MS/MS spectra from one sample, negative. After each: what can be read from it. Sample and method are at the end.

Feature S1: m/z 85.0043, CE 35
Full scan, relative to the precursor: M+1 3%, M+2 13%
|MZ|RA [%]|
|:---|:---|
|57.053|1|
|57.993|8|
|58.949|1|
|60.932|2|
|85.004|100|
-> Likely formula C2H2N2O2 ([M-H]-, ion C2HN2O2-). Eluted at 14.7 min.
Assigned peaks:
85.004 = C2HN2O2- (precursor)
57.993 = CNO2- loss of HCN

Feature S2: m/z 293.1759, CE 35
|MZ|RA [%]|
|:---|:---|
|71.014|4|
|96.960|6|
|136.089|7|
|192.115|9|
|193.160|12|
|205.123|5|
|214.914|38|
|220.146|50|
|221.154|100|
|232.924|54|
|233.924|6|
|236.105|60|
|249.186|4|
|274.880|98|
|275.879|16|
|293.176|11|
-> Likely formula C17H26O4 ([M-H]-, ion C17H25O4-). Eluted at 14.7 min.
Possible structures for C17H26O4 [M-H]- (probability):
37% CC(C)(C)C1=CC(O)(CCC(=O)O)C=C(C(C)(C)C)C1=O
4% 2-(3,5-ditert-butyl-4-hydroxyphenoxy)propanoic acid, CC(Oc1cc(C(C)(C)C)c(O)c(C(C)(C)C)c1)C(=O)O
3% CCOC(=O)C1=CC(O)(C(C)(C)C)C(=O)C(C(C)(C)C)=C1
56% something else
Assigned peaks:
293.176 = C17H25O4- (precursor)
249.186 = C16H25O2- loss of CO2
236.105 = C13H16O4-•
221.154 = C14H21O2- loss of C3H4O2
220.146 = C14H20O2-•
205.123 = C13H17O2- loss of C4H8O2
193.160 = C13H21O-
71.014 = C3H3O2-

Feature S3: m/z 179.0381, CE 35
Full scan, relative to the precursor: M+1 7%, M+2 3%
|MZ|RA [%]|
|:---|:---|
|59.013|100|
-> Ion formula probably C6H11O4S-. Eluted at 14.8 min.
Assigned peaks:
59.013 = C2H3O2-

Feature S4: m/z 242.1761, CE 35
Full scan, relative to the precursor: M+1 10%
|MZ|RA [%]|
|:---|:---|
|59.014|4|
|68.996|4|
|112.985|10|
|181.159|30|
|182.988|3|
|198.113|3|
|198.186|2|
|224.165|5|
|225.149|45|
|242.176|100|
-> Likely formula C13H25NO3 ([M-H]-, ion C13H24NO3-). Eluted at 14.8 min.
Possible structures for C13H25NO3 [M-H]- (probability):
18% 13-amino-13-oxotridecanoic acid, NC(=O)CCCCCCCCCCCC(=O)O (in silico)
82% something else
Assigned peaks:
242.176 = C13H24NO3- (precursor)
225.149 = C13H21O3- loss of NH3
224.165 = C13H22NO2- loss of H2O
198.186 = C12H24NO- loss of CO2
198.113 = C10H16NO3- loss of C3H8
181.159 = C12H21O- loss of CH3NO2
59.014 = C2H3O2-

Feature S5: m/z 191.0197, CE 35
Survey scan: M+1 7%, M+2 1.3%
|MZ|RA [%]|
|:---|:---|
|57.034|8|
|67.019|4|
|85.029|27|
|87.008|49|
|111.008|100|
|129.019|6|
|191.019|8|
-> C6H8O7, seen as [M-H]-. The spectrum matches Citric acid, O=C(O)CC(O)(CC(=O)O)C(=O)O (MSI level 2). Isomers are not excluded. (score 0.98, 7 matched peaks). Eluted at 14.8 min.
Assigned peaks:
191.019 = C6H7O7- (precursor)
129.019 = C5H5O4- loss of CH2O3
111.008 = C5H3O3- loss of CH4O4
87.008 = C3H3O3-
85.029 = C4H5O2-
67.019 = C4H3O-
57.034 = C3H5O-

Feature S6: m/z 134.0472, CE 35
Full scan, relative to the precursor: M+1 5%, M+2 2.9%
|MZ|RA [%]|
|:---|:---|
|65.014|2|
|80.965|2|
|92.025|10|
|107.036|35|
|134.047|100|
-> Best structure, with high confidence: Adenine, Nc1nc[nH]c2ncnc1-2 (C5H5N5, [M-H]-). Eluted at 14.8 min.
Possible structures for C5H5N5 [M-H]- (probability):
95% Adenine, Nc1nc[nH]c2ncnc1-2
5% something else
Assigned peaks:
134.047 = C5H4N5- (precursor)
107.036 = C4H3N4- loss of HCN
92.025 = C4H2N3- loss of CH2N2
65.014 = C3HN2- loss of C2H3N3

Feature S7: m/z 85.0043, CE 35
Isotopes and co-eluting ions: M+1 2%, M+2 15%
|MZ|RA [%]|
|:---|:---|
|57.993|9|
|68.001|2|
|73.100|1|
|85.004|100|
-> Likely formula C2H2N2O2 ([M-H]-, ion C2HN2O2-). Eluted at 14.8 min.
Possible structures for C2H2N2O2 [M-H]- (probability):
30% 1-cyano-N-hydroxyformamide, N#CC(=O)NO
9% Furoxan, [O-][n+]1ccno1
61% something else
Assigned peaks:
85.004 = C2HN2O2- (precursor)
68.001 = C2N2O-•
57.993 = CNO2- loss of HCN

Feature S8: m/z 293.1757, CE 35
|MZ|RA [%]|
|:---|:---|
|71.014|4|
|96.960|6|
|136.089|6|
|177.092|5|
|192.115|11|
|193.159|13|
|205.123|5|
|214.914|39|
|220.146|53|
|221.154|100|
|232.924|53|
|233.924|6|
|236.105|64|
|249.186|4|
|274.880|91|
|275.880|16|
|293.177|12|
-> Likely formula C17H26O4 ([M-H]-, ion C17H25O4-). Likely class: Prenol lipids. Eluted at 14.8 min.
Possible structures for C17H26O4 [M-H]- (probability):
37% CC(C)(C)C1=CC(O)(CCC(=O)O)C=C(C(C)(C)C)C1=O
4% 2-(3,5-ditert-butyl-4-hydroxyphenoxy)propanoic acid, CC(Oc1cc(C(C)(C)C)c(O)c(C(C)(C)C)c1)C(=O)O
3% CCOC(=O)C1=CC(O)(C(C)(C)C)C(=O)C(C(C)(C)C)=C1
56% something else
Assigned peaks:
293.177 = C17H25O4- (precursor)
249.186 = C16H25O2- loss of CO2
236.105 = C13H16O4-•
221.154 = C14H21O2- loss of C3H4O2
220.146 = C14H20O2-•
205.123 = C13H17O2- loss of C4H8O2
193.159 = C13H21O-
192.115 = C12H16O2-•
177.092 = C11H13O2-
71.014 = C3H3O2-

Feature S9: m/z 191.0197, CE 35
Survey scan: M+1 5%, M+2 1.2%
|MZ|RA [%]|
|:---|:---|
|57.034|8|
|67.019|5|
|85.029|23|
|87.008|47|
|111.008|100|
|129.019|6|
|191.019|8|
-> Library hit: Citric acid; C6H8O7; [M-H]-; O=C(O)CC(O)(CC(=O)O)C(=O)O. Isomers are not excluded. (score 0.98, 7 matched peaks). Eluted at 14.8 min.
Assigned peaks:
191.019 = C6H7O7- (precursor)
129.019 = C5H5O4- loss of CH2O3
111.008 = C5H3O3- loss of CH4O4
87.008 = C3H3O3-
85.029 = C4H5O2-
67.019 = C4H3O-
57.034 = C3H5O-

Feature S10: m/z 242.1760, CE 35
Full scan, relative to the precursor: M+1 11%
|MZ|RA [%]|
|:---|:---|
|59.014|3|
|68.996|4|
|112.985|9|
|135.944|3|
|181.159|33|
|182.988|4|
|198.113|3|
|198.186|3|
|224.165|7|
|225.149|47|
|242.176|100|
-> Likely formula C13H25NO3 ([M-H]-, ion C13H24NO3-). Eluted at 14.9 min.
Possible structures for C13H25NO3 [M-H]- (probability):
18% 13-amino-13-oxotridecanoic acid, NC(=O)CCCCCCCCCCCC(=O)O (in silico)
82% something else
Assigned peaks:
242.176 = C13H24NO3- (precursor)
225.149 = C13H21O3- loss of NH3
224.165 = C13H22NO2- loss of H2O
198.186 = C12H24NO- loss of CO2
198.113 = C10H16NO3- loss of C3H8
181.159 = C12H21O- loss of CH3NO2
59.014 = C2H3O2-

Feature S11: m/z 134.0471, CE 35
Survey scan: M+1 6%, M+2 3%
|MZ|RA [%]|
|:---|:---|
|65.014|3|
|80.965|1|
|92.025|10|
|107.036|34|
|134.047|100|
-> Best structure, with high confidence: Adenine, Nc1nc[nH]c2ncnc1-2 (C5H5N5, [M-H]-). Eluted at 14.9 min.
Possible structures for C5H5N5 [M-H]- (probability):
95% Adenine, Nc1nc[nH]c2ncnc1-2
5% something else
Assigned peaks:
134.047 = C5H4N5- (precursor)
107.036 = C4H3N4- loss of HCN
92.025 = C4H2N3- loss of CH2N2
65.014 = C3HN2- loss of C2H3N3

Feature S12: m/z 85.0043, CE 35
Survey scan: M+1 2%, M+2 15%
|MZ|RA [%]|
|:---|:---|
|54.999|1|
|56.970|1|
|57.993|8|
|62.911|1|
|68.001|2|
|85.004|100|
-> Likely formula C2H2N2O2 ([M-H]-, ion C2HN2O2-). Eluted at 14.9 min.
Possible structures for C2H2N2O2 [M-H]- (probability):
30% 1-cyano-N-hydroxyformamide, N#CC(=O)NO
6% Furoxan, [O-][n+]1ccno1
64% something else
Assigned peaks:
85.004 = C2HN2O2- (precursor)
68.001 = C2N2O-•
57.993 = CNO2- loss of HCN

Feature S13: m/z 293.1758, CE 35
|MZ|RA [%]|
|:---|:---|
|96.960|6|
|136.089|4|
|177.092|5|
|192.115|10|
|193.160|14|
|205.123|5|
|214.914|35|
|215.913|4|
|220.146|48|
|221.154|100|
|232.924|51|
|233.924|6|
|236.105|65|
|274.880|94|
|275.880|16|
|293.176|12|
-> Likely formula C17H26O4 ([M-H]-, ion C17H25O4-). Eluted at 14.9 min.
Possible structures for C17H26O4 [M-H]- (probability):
37% CC(C)(C)C1=CC(O)(CCC(=O)O)C=C(C(C)(C)C)C1=O
4% 2-(3,5-ditert-butyl-4-hydroxyphenoxy)propanoic acid, CC(Oc1cc(C(C)(C)C)c(O)c(C(C)(C)C)c1)C(=O)O
3% CCOC(=O)C1=CC(O)(C(C)(C)C)C(=O)C(C(C)(C)C)=C1
56% something else
Assigned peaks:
293.176 = C17H25O4- (precursor)
236.105 = C13H16O4-•
221.154 = C14H21O2- loss of C3H4O2
220.146 = C14H20O2-•
205.123 = C13H17O2- loss of C4H8O2
193.160 = C13H21O-
192.115 = C12H16O2-•
177.092 = C11H13O2-

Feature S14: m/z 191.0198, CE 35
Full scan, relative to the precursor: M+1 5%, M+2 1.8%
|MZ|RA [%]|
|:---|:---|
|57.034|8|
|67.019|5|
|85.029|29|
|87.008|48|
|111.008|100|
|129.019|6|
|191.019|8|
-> Citric acid, C6H8O7, [M-H]-, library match (level 2). SMILES O=C(O)CC(O)(CC(=O)O)C(=O)O A positional isomer or stereoisomer could give the same spectrum. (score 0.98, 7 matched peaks). Eluted at 14.9 min.
Assigned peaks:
191.019 = C6H7O7- (precursor)
129.019 = C5H5O4- loss of CH2O3
111.008 = C5H3O3- loss of CH4O4
87.008 = C3H3O3-
85.029 = C4H5O2-
67.019 = C4H3O-
57.034 = C3H5O-

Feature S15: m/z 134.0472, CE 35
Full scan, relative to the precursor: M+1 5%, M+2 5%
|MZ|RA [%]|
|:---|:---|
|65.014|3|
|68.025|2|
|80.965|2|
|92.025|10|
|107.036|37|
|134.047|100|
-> Best structure, with high confidence: Adenine, Nc1nc[nH]c2ncnc1-2 (C5H5N5, [M-H]-). Eluted at 14.9 min.
Possible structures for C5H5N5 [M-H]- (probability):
95% Adenine, Nc1nc[nH]c2ncnc1-2
5% something else
Assigned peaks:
134.047 = C5H4N5- (precursor)
107.036 = C4H3N4- loss of HCN
92.025 = C4H2N3- loss of CH2N2
65.014 = C3HN2- loss of C2H3N3

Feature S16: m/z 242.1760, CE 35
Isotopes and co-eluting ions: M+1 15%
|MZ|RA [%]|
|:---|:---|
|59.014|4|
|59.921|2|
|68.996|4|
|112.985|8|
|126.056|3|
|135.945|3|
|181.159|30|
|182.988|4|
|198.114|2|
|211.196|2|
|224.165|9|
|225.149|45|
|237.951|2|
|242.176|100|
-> Likely formula C13H25NO3 ([M-H]-, ion C13H24NO3-). Eluted at 15.0 min.
Possible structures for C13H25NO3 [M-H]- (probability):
17% 13-amino-13-oxotridecanoic acid, NC(=O)CCCCCCCCCCCC(=O)O (in silico)
83% something else
Assigned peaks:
242.176 = C13H24NO3- (precursor)
225.149 = C13H21O3- loss of NH3
224.165 = C13H22NO2- loss of H2O
198.114 = C10H16NO3- loss of C3H8
181.159 = C12H21O- loss of CH3NO2
126.056 = C6H8NO2-
59.014 = C2H3O2-

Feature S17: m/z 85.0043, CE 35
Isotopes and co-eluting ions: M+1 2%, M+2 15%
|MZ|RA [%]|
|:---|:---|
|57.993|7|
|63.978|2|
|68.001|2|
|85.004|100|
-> Likely formula C2H2N2O2 ([M-H]-, ion C2HN2O2-). Eluted at 15.0 min.
Possible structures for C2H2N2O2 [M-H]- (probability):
13% 1-cyano-N-hydroxyformamide, N#CC(=O)NO
87% something else
Assigned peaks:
85.004 = C2HN2O2- (precursor)
68.001 = C2N2O-•
57.993 = CNO2- loss of HCN

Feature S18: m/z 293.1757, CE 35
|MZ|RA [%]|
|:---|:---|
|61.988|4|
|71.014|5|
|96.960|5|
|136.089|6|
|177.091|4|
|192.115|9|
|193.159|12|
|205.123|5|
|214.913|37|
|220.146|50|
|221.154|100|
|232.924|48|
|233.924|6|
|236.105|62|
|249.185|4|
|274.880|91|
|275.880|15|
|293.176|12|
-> Likely formula C17H26O4 ([M-H]-, ion C17H25O4-). Eluted at 15.0 min.
Possible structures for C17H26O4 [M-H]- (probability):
37% CC(C)(C)C1=CC(O)(CCC(=O)O)C=C(C(C)(C)C)C1=O
4% 2-(3,5-ditert-butyl-4-hydroxyphenoxy)propanoic acid, CC(Oc1cc(C(C)(C)C)c(O)c(C(C)(C)C)c1)C(=O)O
3% CCOC(=O)C1=CC(O)(C(C)(C)C)C(=O)C(C(C)(C)C)=C1
56% something else
Assigned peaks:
293.176 = C17H25O4- (precursor)
249.185 = C16H25O2- loss of CO2
236.105 = C13H16O4-•
221.154 = C14H21O2- loss of C3H4O2
220.146 = C14H20O2-•
205.123 = C13H17O2- loss of C4H8O2
193.159 = C13H21O-
177.091 = C11H13O2-
71.014 = C3H3O2-

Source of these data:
Source: Homo sapiens
Mass spectrometer: Thermo Orbitrap Fusion Lumos Tribrid
Study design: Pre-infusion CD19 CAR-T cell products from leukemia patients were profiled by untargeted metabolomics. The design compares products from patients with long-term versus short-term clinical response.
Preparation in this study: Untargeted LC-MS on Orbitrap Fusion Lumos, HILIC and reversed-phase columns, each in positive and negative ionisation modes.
Method: HILIC negative mode
Material: pre-infusion CD19 CAR-T cells
Clinical group: leukemia
Sample: sample source: CAR-T cells
Study: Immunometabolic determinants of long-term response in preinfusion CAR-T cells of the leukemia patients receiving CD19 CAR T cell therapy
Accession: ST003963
